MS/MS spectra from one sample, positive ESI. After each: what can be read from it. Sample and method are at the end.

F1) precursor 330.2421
m/z 85.0647 intensidad 7 [C5H9O+], m/z 95.0490 intensidad 8 [C6H7O+], m/z 95.0853 intensidad 7 [C7H11+], m/z 105.0698 intensidad 59 [C8H9+], m/z 107.0854 intensidad 9 [C8H11+], m/z 109.1012 intensidad 7 [C8H13+], m/z 121.1011 intensidad 8 [C9H13+], m/z 122.0966 intensidad 11 [C8H12N+], m/z 133.1012 intensidad 28 [C10H13+], m/z 135.0803 intensidad 34 [C9H11O+], m/z 135.1165 intensidad 6 [C10H15+], m/z 148.1119 intensidad 100 [C10H14N+], m/z 151.1117 intensidad 15 [C10H15O+], m/z 165.1268 intensidad 10 [C11H17O+], m/z 173.1324 intensidad 8 [C13H17+], m/z 179.1426 intensidad 7 [C12H19O+], m/z 190.1226 intensidad 6 [C12H16NO+], m/z 191.1428 intensidad 33 [C13H19O+], m/z 209.1536 intensidad 11 [C13H21O2+], m/z 312.2312 intensidad 88 [C21H30NO+], m/z 313.2343 intensidad 9, m/z 330.2424 intensidad 77 [C21H32NO2+ (precursor)]
Annotation: Likely formula C21H31NO2 ([M+H]+, ion C21H32NO2+). Confidence 0.91. Eluted at 2.9 min.

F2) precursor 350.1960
m/z 86.0966 intensidad 7 [C5H12N+], m/z 104.0704 intensidad 10 [C4H10NO2+], m/z 132.0654 intensidad 17 [C5H10NO3+], m/z 133.1011 intensidad 15 [C10H13+], m/z 144.0655 intensidad 7 [C6H10NO3+], m/z 157.1008 intensidad 6 [C12H13+], m/z 159.1170 intensidad 11 [C12H15+], m/z 160.0607 intensidad 7 [C6H10NO4+], m/z 171.1167 intensidad 21 [C13H15+], m/z 173.1323 intensidad 44 [C13H17+], m/z 185.1198 intensidad 13 [C13H15N+•], m/z 199.1354 intensidad 7, m/z 200.1433 intensidad 28 [C14H18N+], m/z 201.1280 intensidad 12 [C14H17O+], m/z 212.1440 intensidad 8 [C15H18N+], m/z 250.1584 intensidad 6 [C18H20N+], m/z 268.1700 intensidad 9 [C18H22NO+], m/z 304.1901 intensidad 9 [C18H26NO3+], m/z 314.1744 intensidad 41 [C19H24NO3+], m/z 332.1853 intensidad 100 [C19H26NO4+], m/z 333.1886 intensidad 11, m/z 350.1922 intensidad 6 [C19H28NO5+ (precursor)]
Annotation: Likely formula C19H27NO5 ([M+H]+, ion C19H28NO5+). Confidence 0.85. Eluted at 2.8 min.

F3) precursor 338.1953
m/z 56.0499 intensidad 14 [C3H6N+], m/z 57.0340 intensidad 13 [C3H5O+], m/z 70.0653 intensidad 12 [C4H8N+], m/z 73.0287 intensidad 11 [C3H5O2+], m/z 86.0600 intensidad 13 [C4H8NO+], m/z 86.0964 intensidad 16 [C5H12N+], m/z 89.0598 intensidad 6, m/z 104.0705 intensidad 99 [C4H10NO2+], m/z 105.0695 intensidad 11 [C8H9+], m/z 122.0812 intensidad 19 [C4H12NO3+], m/z 128.0705 intensidad 10 [C6H10NO2+], m/z 132.0655 intensidad 100 [C5H10NO3+], m/z 133.1013 intensidad 23 [C10H13+], m/z 158.0810 intensidad 21 [C7H12NO3+], m/z 171.9394 intensidad 17, m/z 173.9373 intensidad 12, m/z 176.0919 intensidad 32 [C7H14NO4+], m/z 189.1270 intensidad 25 [C13H17O+], m/z 249.8493 intensidad 10, m/z 251.8476 intensidad 6, m/z 320.1852 intensidad 57 [C18H26NO4+], m/z 338.1966 intensidad 28 [C18H28NO5+ (precursor)]
Annotation: Composition C18H28NO5+; not identified further. Confidence 1.00. Eluted at 2.6 min.

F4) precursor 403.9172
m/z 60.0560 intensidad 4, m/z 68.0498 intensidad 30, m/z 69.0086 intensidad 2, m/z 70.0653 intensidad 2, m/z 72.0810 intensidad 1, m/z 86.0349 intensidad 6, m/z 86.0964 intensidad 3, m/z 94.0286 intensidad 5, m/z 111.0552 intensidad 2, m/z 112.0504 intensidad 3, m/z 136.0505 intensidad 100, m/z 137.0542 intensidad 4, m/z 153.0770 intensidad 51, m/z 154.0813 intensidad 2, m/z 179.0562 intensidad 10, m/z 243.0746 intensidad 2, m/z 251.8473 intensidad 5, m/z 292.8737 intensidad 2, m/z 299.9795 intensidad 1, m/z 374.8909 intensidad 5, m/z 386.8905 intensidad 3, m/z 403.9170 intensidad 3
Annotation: No confident match or formula. Eluted at 2.1 min.

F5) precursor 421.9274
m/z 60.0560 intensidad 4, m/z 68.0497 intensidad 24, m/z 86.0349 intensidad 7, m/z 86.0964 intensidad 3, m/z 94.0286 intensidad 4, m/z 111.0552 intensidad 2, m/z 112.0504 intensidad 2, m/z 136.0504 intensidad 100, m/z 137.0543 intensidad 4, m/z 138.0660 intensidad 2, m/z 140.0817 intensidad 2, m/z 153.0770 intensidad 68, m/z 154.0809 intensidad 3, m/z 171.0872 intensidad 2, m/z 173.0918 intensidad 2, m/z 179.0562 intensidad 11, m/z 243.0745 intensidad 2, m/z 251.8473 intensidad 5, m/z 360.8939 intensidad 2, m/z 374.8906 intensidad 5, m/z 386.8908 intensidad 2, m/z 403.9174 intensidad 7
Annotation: No annotation. Eluted at 2.1 min.

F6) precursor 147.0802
m/z 57.0339 intensidad 2, m/z 64.9276 intensidad 8, m/z 83.0129 intensidad 2, m/z 84.9598 intensidad 5, m/z 87.0186 intensidad 2, m/z 88.9526 intensidad 3, m/z 91.0542 intensidad 19 [C7H7+], m/z 97.0074 intensidad 3, m/z 104.0453 intensidad 5, m/z 104.0707 intensidad 3, m/z 105.0699 intensidad 14 [C8H9+], m/z 105.9538 intensidad 2, m/z 117.0695 intensidad 5 [C9H9+], m/z 118.0650 intensidad 27, m/z 119.0854 intensidad 100 [C9H11+], m/z 120.0886 intensidad 3, m/z 122.0191 intensidad 6, m/z 123.9642 intensidad 36, m/z 124.0149 intensidad 49, m/z 137.0961 intensidad 10, m/z 142.0257 intensidad 7, m/z 147.0804 intensidad 85 [C10H11O+ (precursor)]
Annotation: Composition C10H11O+; not identified further. Confidence 1.00. Eluted at 2.9 min.
Possible structures for C10H12O2 [M+H-H2O]+ (probability): 4-Isopropylbenzoic acid, CC(C)c1ccc(C(=O)O)cc1, p=5%; Thymoquinone, CC1=CC(=O)C(C(C)C)=CC1=O, p=3%; 2,4,6-trimethylbenzoic acid, Cc1cc(C)c(C(=O)O)c(C)c1, p=3%; other, p=89%

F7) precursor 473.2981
m/z 70.0654 intensidad 35 [C4H8N+], m/z 72.0810 intensidad 37 [C4H10N+], m/z 84.0444 intensidad 12 [C4H6NO+], m/z 84.0808 intensidad 13 [C5H10N+], m/z 86.0964 intensidad 100 [C5H12N+], m/z 87.0996 intensidad 6, m/z 102.0549 intensidad 6 [C4H8NO2+], m/z 110.0711 intensidad 7 [C5H8N3+], m/z 116.0704 intensidad 7 [C5H10NO2+], m/z 120.0806 intensidad 12 [C8H10N+], m/z 129.1023 intensidad 12 [C6H13N2O+], m/z 132.1018 intensidad 9 [C6H14NO2+], m/z 185.1648 intensidad 26 [C10H21N2O+], m/z 197.1283 intensidad 12 [C10H17N2O2+], m/z 199.1803 intensidad 11 [C11H23N2O+], m/z 201.1236 intensidad 5 [C9H17N2O3+], m/z 213.1596 intensidad 14 [C11H21N2O2+], m/z 215.1384 intensidad 11 [C10H19N2O3+], m/z 227.1748 intensidad 6 [C12H23N2O2+], m/z 229.1178 intensidad 8 [C10H17N2O4+], m/z 243.1335 intensidad 32 [C11H19N2O4+], m/z 246.1455 intensidad 6 [C10H20N3O4+]
Annotation: Likely formula C22H40N4O7 ([M+H]+, ion C22H41N4O7+). Confidence 0.97. Eluted at 2.2 min.

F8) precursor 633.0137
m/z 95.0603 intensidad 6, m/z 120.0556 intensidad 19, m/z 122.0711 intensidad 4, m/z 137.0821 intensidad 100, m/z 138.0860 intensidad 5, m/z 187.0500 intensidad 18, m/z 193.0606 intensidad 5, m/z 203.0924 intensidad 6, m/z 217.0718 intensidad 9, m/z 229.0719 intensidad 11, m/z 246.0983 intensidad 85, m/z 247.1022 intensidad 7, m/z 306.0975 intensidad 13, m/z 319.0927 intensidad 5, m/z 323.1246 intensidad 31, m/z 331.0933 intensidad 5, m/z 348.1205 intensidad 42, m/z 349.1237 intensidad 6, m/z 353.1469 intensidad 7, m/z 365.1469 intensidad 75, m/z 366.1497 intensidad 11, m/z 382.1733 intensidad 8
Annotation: No annotation. Eluted at 2.5 min.

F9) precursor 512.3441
m/z 60.0563 intensidad 4, m/z 70.0654 intensidad 40 [C4H8N+], m/z 72.0810 intensidad 23 [C4H10N+], m/z 84.0448 intensidad 4, m/z 84.0807 intensidad 7 [C5H10N+], m/z 86.0965 intensidad 100 [C5H12N+], m/z 100.0506 intensidad 6 [C3H6N3O+], m/z 110.0712 intensidad 12 [C5H8N3+], m/z 116.0705 intensidad 29 [C5H10NO2+], m/z 120.0807 intensidad 11 [C8H10N+], m/z 129.1026 intensidad 5 [C6H13N2O+], m/z 143.1179 intensidad 36 [C7H15N2O+], m/z 155.0820 intensidad 4 [C7H11N2O2+], m/z 171.1127 intensidad 70 [C8H15N2O2+], m/z 183.1489 intensidad 5 [C10H19N2O+], m/z 199.1804 intensidad 8 [C11H23N2O+], m/z 227.1746 intensidad 5 [C12H23N2O2+], m/z 229.1546 intensidad 15 [C11H21N2O3+], m/z 239.1750 intensidad 15 [C13H23N2O2+], m/z 284.1962 intensidad 75 [C14H26N3O3+], m/z 369.2862 intensidad 6 [C19H37N4O3+], m/z 397.2817 intensidad 11 [C20H37N4O4+]
Annotation: Likely formula C25H45N5O6 ([M+H]+, ion C25H46N5O6+). Confidence 0.99. Eluted at 2.3 min.

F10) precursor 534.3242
m/z 60.0560 intensidad 10, m/z 70.0654 intensidad 82 [C4H8N+], m/z 72.0810 intensidad 37 [C4H10N+], m/z 84.0446 intensidad 17 [C4H6NO+], m/z 84.0807 intensidad 25 [C5H10N+], m/z 86.0964 intensidad 100 [C5H12N+], m/z 102.0550 intensidad 10 [C4H8NO2+], m/z 110.0713 intensidad 31 [C5H8N3+], m/z 116.0704 intensidad 21 [C5H10NO2+], m/z 120.0806 intensidad 24 [C8H10N+], m/z 122.0714 intensidad 18 [C6H8N3+], m/z 126.0548 intensidad 12 [C6H8NO2+], m/z 129.1016 intensidad 21 [C6H13N2O+], m/z 168.0661 intensidad 11 [C8H10NO3+], m/z 177.1136 intensidad 18, m/z 234.0869 intensidad 11 [C11H12N3O3+], m/z 265.1295 intensidad 11, m/z 282.1559 intensidad 19, m/z 287.1379 intensidad 30, m/z 324.1892 intensidad 12, m/z 437.2744 intensidad 12, m/z 534.3278 intensidad 53 [C25H45N5NaO6+ (precursor)]
Annotation: Likely formula C25H45N5O6 ([M+Na]+, ion C25H45N5NaO6+). This ion alone may not settle the call. Confidence 0.93. Eluted at 2.3 min.

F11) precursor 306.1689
m/z 56.0500 intensidad 3, m/z 57.0340 intensidad 9 [C3H5O+], m/z 86.0601 intensidad 5 [C4H8NO+], m/z 96.0444 intensidad 2, m/z 104.0706 intensidad 12 [C4H10NO2+], m/z 105.0697 intensidad 5 [C8H9+], m/z 114.0547 intensidad 3, m/z 119.0854 intensidad 5 [C9H11+], m/z 131.0016 intensidad 3, m/z 132.0655 intensidad 26 [C5H10NO3+], m/z 145.1011 intensidad 3, m/z 146.0598 intensidad 3, m/z 147.1167 intensidad 5 [C11H15+], m/z 157.1012 intensidad 3, m/z 159.0802 intensidad 2, m/z 160.0605 intensidad 85 [C6H10NO4+], m/z 161.0640 intensidad 2, m/z 177.0068 intensidad 3, m/z 209.1147 intensidad 2, m/z 278.1746 intensidad 6 [C16H24NO3+], m/z 288.1590 intensidad 9 [C17H22NO3+], m/z 306.1692 intensidad 100 [C17H24NO4+ (precursor)]
Annotation: Level 4: C17H23NO4 | [M+H]+. Eluted at 2.7 min.

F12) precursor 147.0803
m/z 51.0577 intensidad 1, m/z 56.9653 intensidad 1, m/z 64.9276 intensidad 1, m/z 72.0810 intensidad 1, m/z 84.0443 intensidad 1, m/z 84.0808 intensidad 1, m/z 84.9596 intensidad 1, m/z 88.9526 intensidad 3, m/z 91.0541 intensidad 10 [C7H7+], m/z 104.0452 intensidad 1, m/z 105.0699 intensidad 6 [C8H9+], m/z 105.9539 intensidad 1, m/z 117.0697 intensidad 2, m/z 118.0651 intensidad 24, m/z 119.0855 intensidad 55 [C9H11+], m/z 120.0888 intensidad 3, m/z 122.0189 intensidad 2, m/z 123.9643 intensidad 14, m/z 124.0149 intensidad 22, m/z 137.0960 intensidad 9, m/z 142.0255 intensidad 1, m/z 147.0804 intensidad 100 [C10H11O+ (precursor)]
Annotation: Composition C10H11O+; not identified further. Confidence 1.00. Eluted at 2.6 min.
Possible structures for C10H12O2 [M+H-H2O]+ (probability): 4-Isopropylbenzoic acid, CC(C)c1ccc(C(=O)O)cc1, p=5%; Thymoquinone, CC1=CC(=O)C(C(C)C)=CC1=O, p=3%; 2,4,6-trimethylbenzoic acid, Cc1cc(C)c(C(=O)O)c(C)c1, p=3%; other, p=89%

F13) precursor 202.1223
m/z 55.0549 intensidad 6 [C4H7+], m/z 56.9653 intensidad 9, m/z 57.0704 intensidad 7 [C4H9+], m/z 69.0702 intensidad 7 [C5H9+], m/z 95.0491 intensidad 8 [C6H7O+], m/z 98.0602 intensidad 11 [C5H8NO+], m/z 105.0698 intensidad 100 [C8H9+], m/z 131.0853 intensidad 10 [C10H11+], m/z 143.0858 intensidad 11 [C11H11+], m/z 159.1167 intensidad 8 [C12H15+], m/z 161.0957 intensidad 28 [C11H13O+], m/z 162.0074 intensidad 8, m/z 173.1323 intensidad 42, m/z 173.9380 intensidad 10, m/z 174.0760 intensidad 40, m/z 174.1373 intensidad 10, m/z 186.1038 intensidad 57 [C13H14O+•], m/z 202.1244 intensidad 46 [C13H16NO+ (precursor)]
Annotation: Composition C13H16NO+; not identified further. Confidence 0.91. Eluted at 2.9 min.

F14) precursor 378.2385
m/z 69.0701 intensidad 2, m/z 72.0810 intensidad 38 [C4H10N+], m/z 86.0964 intensidad 100 [C5H12N+], m/z 87.0996 intensidad 2, m/z 120.0807 intensidad 8 [C8H10N+], m/z 126.0549 intensidad 3, m/z 166.0862 intensidad 8 [C9H12NO2+], m/z 185.1647 intensidad 71 [C10H21N2O+], m/z 186.1681 intensidad 4, m/z 213.1596 intensidad 29 [C11H21N2O2+], m/z 214.1630 intensidad 2, m/z 233.1647 intensidad 2, m/z 265.1542 intensidad 7 [C14H21N2O3+]
Annotation: Likely formula C20H31N3O4 ([M+H]+, ion C20H32N3O4+). Likely class: Polypeptides. Confidence 1.00. Eluted at 2.2 min.
Possible structures for C20H31N3O4 [M+H]+ (probability): Ile-Val-Phe, CCC(C)C(N)C(=O)NC(C(=O)NC(Cc1ccccc1)C(=O)O)C(C)C, p=44%; Leu-Val-Phe, CC(C)CC(N)C(=O)NC(C(=O)NC(Cc1ccccc1)C(=O)O)C(C)C, p=4%; Val-Ile-Phe, CCC(C)C(NC(=O)C(N)C(C)C)C(=O)NC(Cc1ccccc1)C(=O)O, p=3%; other, p=49%

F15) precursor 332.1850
m/z 86.0965 intensidad 11 [C5H12N+], m/z 104.0706 intensidad 7 [C4H10NO2+], m/z 105.0697 intensidad 11 [C8H9+], m/z 106.0500 intensidad 9 [C3H8NO3+], m/z 121.0649 intensidad 5 [C8H9O+], m/z 132.0657 intensidad 9 [C5H10NO3+], m/z 133.1011 intensidad 16 [C10H13+], m/z 149.0599 intensidad 6 [C9H9O2+], m/z 158.1088 intensidad 5 [C12H14+•], m/z 159.1169 intensidad 15 [C12H15+], m/z 171.1166 intensidad 13 [C13H15+], m/z 173.0962 intensidad 6 [C12H13O+], m/z 173.1324 intensidad 48 [C13H17+], m/z 185.1195 intensidad 10 [C13H15N+•], m/z 186.1035 intensidad 9 [C13H14O+•], m/z 200.1425 intensidad 8 [C14H18N+], m/z 201.1272 intensidad 26 [C14H17O+], m/z 268.1694 intensidad 5 [C18H22NO+], m/z 290.1735 intensidad 6 [C17H24NO3+], m/z 313.2337 intensidad 5, m/z 314.1734 intensidad 11 [C19H24NO3+], m/z 332.1851 intensidad 100 [C19H26NO4+ (precursor)]
Annotation: Composition C19H26NO4+; not identified further. Confidence 1.00. Eluted at 2.9 min.

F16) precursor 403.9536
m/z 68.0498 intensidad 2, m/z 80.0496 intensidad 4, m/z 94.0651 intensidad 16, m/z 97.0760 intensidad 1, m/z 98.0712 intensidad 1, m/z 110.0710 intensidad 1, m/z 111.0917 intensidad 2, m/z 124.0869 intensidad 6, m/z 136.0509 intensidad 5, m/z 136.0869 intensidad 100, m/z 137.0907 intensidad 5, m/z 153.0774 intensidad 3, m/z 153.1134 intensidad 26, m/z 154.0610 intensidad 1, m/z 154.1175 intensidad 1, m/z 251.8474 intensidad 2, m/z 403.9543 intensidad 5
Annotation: No annotation. Eluted at 2.5 min.

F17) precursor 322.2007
m/z 56.0499 intensidad 1, m/z 57.0339 intensidad 6 [C3H5O+], m/z 74.0602 intensidad 18 [C3H8NO+], m/z 86.0600 intensidad 1, m/z 100.1120 intensidad 4, m/z 131.0858 intensidad 1, m/z 133.1011 intensidad 8 [C10H13+], m/z 145.1007 intensidad 2, m/z 158.1090 intensidad 2, m/z 159.1171 intensidad 1, m/z 173.1324 intensidad 28 [C13H17+], m/z 174.1361 intensidad 2, m/z 184.0970 intensidad 1, m/z 185.1196 intensidad 7, m/z 200.1431 intensidad 6 [C14H18N+], m/z 201.1267 intensidad 1, m/z 229.1694 intensidad 2, m/z 249.8491 intensidad 5, m/z 256.1693 intensidad 1, m/z 304.1899 intensidad 100 [C18H26NO3+], m/z 305.1933 intensidad 9
Annotation: Likely formula C18H27NO4 ([M+H]+, ion C18H28NO4+). Likely class: Benzene and substituted derivatives. Confidence 0.94. Eluted at 2.7 min.

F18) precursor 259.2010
m/z 69.0337 intensidad 12 [C4H5O+], m/z 69.0702 intensidad 3, m/z 72.0809 intensidad 4, m/z 86.0965 intensidad 100 [C5H12N+], m/z 87.0442 intensidad 1, m/z 87.0997 intensidad 2, m/z 130.0496 intensidad 3, m/z 146.1175 intensidad 34 [C7H16NO2+], m/z 159.0914 intensidad 3, m/z 199.1807 intensidad 2, m/z 202.9342 intensidad 1, m/z 259.2024 intensidad 4 [C13H27N2O3+ (precursor)]
Annotation: Likely formula C13H26N2O3 ([M+H]+, ion C13H27N2O3+). Likely class: Carboxylic acids and derivatives. Confidence 0.99. Eluted at 2.2 min.

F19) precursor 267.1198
m/z 70.0655 intensidad 1, m/z 73.0286 intensidad 23 [C3H5O2+], m/z 86.0965 intensidad 4, m/z 89.0597 intensidad 23 [C4H9O2+], m/z 105.0697 intensidad 1, m/z 120.0808 intensidad 3, m/z 133.0858 intensidad 10 [C6H13O3+], m/z 147.0440 intensidad 1, m/z 175.0382 intensidad 4, m/z 195.1231 intensidad 1, m/z 223.1306 intensidad 100 [C11H20NaO3+], m/z 224.1340 intensidad 7, m/z 239.1487 intensidad 4, m/z 249.1099 intensidad 2, m/z 249.8496 intensidad 1, m/z 267.1197 intensidad 15 [C12H20NaO5+ (precursor)]
Annotation: Composition C12H20NaO5+; not identified further. This ion alone may not settle the call. Confidence 0.95. Eluted at 2.1 min.

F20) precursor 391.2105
m/z 57.0703 intensidad 10 [C4H9+], m/z 60.0560 intensidad 7, m/z 70.0654 intensidad 2, m/z 71.0858 intensidad 12 [C5H11+], m/z 72.0810 intensidad 4, m/z 86.0964 intensidad 5, m/z 93.0698 intensidad 4 [C7H9+], m/z 95.0490 intensidad 2, m/z 95.0856 intensidad 4, m/z 105.0698 intensidad 3, m/z 107.0854 intensidad 2, m/z 119.0857 intensidad 2, m/z 120.0807 intensidad 2, m/z 133.1015 intensidad 4 [C10H13+], m/z 147.0809 intensidad 2, m/z 149.0233 intensidad 100 [C8H5O3+], m/z 157.1012 intensidad 2, m/z 161.0965 intensidad 2, m/z 167.0339 intensidad 11 [C8H7O4+], m/z 332.8867 intensidad 7, m/z 373.1979 intensidad 5 [C20H30NaO5+], m/z 391.2096 intensidad 75 [C20H32NaO6+ (precursor)]
Annotation: Likely formula C20H32O6 ([M+Na]+, ion C20H32NaO6+). Confidence 0.93. Eluted at 2.9 min.

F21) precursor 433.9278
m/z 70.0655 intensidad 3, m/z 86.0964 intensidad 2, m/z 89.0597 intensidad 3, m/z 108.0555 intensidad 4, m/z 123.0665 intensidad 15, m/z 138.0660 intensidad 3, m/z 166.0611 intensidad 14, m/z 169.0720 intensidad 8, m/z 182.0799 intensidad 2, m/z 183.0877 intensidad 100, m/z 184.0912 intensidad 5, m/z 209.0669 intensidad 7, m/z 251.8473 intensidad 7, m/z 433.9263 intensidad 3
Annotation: No annotation. Eluted at 2.9 min.

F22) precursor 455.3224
m/z 60.0561 intensidad 4, m/z 70.0654 intensidad 30 [C4H8N+], m/z 72.0810 intensidad 9 [C4H10N+], m/z 84.0445 intensidad 6 [C4H6NO+], m/z 84.0808 intensidad 5 [C5H10N+], m/z 86.0965 intensidad 100 [C5H12N+], m/z 87.0998 intensidad 3, m/z 94.0289 intensidad 4 [C5H4NO+], m/z 100.0504 intensidad 9 [C3H6N3O+], m/z 116.0705 intensidad 40 [C5H10NO2+], m/z 120.0807 intensidad 10 [C8H10N+], m/z 129.1021 intensidad 5 [C6H13N2O+], m/z 133.0608 intensidad 5 [C4H9N2O3+], m/z 154.0612 intensidad 21 [C6H8N3O2+], m/z 171.0876 intensidad 11 [C6H11N4O2+], m/z 197.0670 intensidad 3, m/z 199.1803 intensidad 49 [C11H23N2O+], m/z 200.1835 intensidad 3, m/z 201.1242 intensidad 4, m/z 227.1754 intensidad 49 [C12H23N2O2+], m/z 229.1546 intensidad 39 [C11H21N2O3+], m/z 340.2601 intensidad 8 [C18H34N3O3+]
Annotation: Likely formula C23H42N4O5 ([M+H]+, ion C23H43N4O5+). Confidence 0.96. Eluted at 2.3 min.

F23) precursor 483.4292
m/z 68.0496 intensidad 1 [C4H6N+], m/z 69.0704 intensidad 1 [C5H9+], m/z 70.0653 intensidad 5 [C4H8N+], m/z 72.0810 intensidad 1 [C4H10N+], m/z 83.0048 intensidad 1, m/z 84.0810 intensidad 1 [C5H10N+], m/z 86.0964 intensidad 5 [C5H12N+], m/z 97.0643 intensidad 1 [C6H9O+], m/z 104.0706 intensidad 1, m/z 105.0698 intensidad 2 [C8H9+], m/z 107.0853 intensidad 1 [C8H11+], m/z 109.1012 intensidad 1 [C8H13+], m/z 116.0705 intensidad 1, m/z 120.0806 intensidad 2 [C8H10N+], m/z 122.0808 intensidad 2, m/z 184.8213 intensidad 1, m/z 249.8503 intensidad 1, m/z 251.8470 intensidad 4, m/z 390.2537 intensidad 1, m/z 465.4212 intensidad 12 [C32H53N2+], m/z 466.4193 intensidad 1, m/z 483.4303 intensidad 100 [C32H55N2O+ (precursor)]
Annotation: Best ion formula, uncertain: C32H55N2O+. Confidence 0.81. Eluted at 2.8 min.
Possible structures for C32H54N2O [M+H]+ (probability): arenosclerin A, OC1C=CC=CCCCCCCC2CN3CCC=CCCCCCCC4CC(CN(C1)C4)C2CC3, p=26%; arenosclerin E, OC1C=CC=CC=CCCC2CN3CCCCCCCCCCCCC4CC(CN(C1)C4)C2CC3, p=12%; other, p=62%

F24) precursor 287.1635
m/z 83.0493 intensidad 17 [C5H7O+], m/z 86.0964 intensidad 18, m/z 95.0491 intensidad 18 [C6H7O+], m/z 95.0855 intensidad 19 [C7H11+], m/z 105.0698 intensidad 45 [C8H9+], m/z 109.1011 intensidad 22 [C8H13+], m/z 121.0643 intensidad 29 [C8H9O+], m/z 121.1012 intensidad 15 [C9H13+], m/z 123.0803 intensidad 56 [C8H11O+], m/z 128.0624 intensidad 21 [C10H8+•], m/z 137.0958 intensidad 19 [C9H13O+], m/z 143.0847 intensidad 22 [C11H11+], m/z 149.0594 intensidad 32 [C9H9O2+], m/z 157.1008 intensidad 15 [C12H13+], m/z 165.0910 intensidad 100 [C10H13O2+], m/z 171.0804 intensidad 58 [C12H11O+], m/z 185.0961 intensidad 38 [C13H13O+], m/z 213.0911 intensidad 26 [C14H13O2+], m/z 227.1436 intensidad 33 [C16H19O+], m/z 231.1018 intensidad 15 [C14H15O3+], m/z 269.1538 intensidad 24 [C18H21O2+], m/z 287.1634 intensidad 100 [C18H23O3+ (precursor)]
Annotation: Precursor ion composition C18H23O3+; no structure assigned. Eluted at 2.5 min.

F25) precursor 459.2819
m/z 70.0653 intensidad 26 [C4H8N+], m/z 72.0810 intensidad 41 [C4H10N+], m/z 73.0286 intensidad 7 [C3H5O2+], m/z 84.0444 intensidad 6 [C4H6NO+], m/z 84.0808 intensidad 8 [C5H10N+], m/z 86.0964 intensidad 100 [C5H12N+], m/z 87.0996 intensidad 5, m/z 89.0597 intensidad 21 [C4H9O2+], m/z 116.0704 intensidad 10 [C5H10NO2+], m/z 120.0808 intensidad 7 [C8H10N+], m/z 126.0549 intensidad 6 [C6H8NO2+], m/z 129.1020 intensidad 7 [C6H13N2O+], m/z 132.1016 intensidad 7 [C6H14NO2+], m/z 133.0859 intensidad 11 [C6H13O3+], m/z 185.1647 intensidad 49 [C10H21N2O+], m/z 201.1232 intensidad 14 [C9H17N2O3+], m/z 208.0699 intensidad 6, m/z 213.1596 intensidad 19 [C11H21N2O2+], m/z 229.1182 intensidad 8 [C10H17N2O4+], m/z 229.1548 intensidad 5 [C11H21N2O3+], m/z 247.1285 intensidad 16 [C10H19N2O5+], m/z 328.1867 intensidad 5 [C15H26N3O5+]
Annotation: Likely formula C21H38N4O7 ([M+H]+, ion C21H39N4O7+). Confidence 0.91. Eluted at 2.1 min.
Possible structures for C21H38N4O7 [M+H]+ (probability): CC(C)CC(NC(=O)C(NC(=O)C(N)CCC(=O)O)C(C)C)C(=O)NC(C(=O)O)C(C)C (in silico), p=16%; other, p=84%

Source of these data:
Source given for the study: environmental samples
MS platform: Q Exactive
Preparation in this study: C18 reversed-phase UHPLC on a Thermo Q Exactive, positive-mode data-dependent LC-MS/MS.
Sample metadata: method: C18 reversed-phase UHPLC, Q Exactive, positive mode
Study: EMP 500 Metabolomics
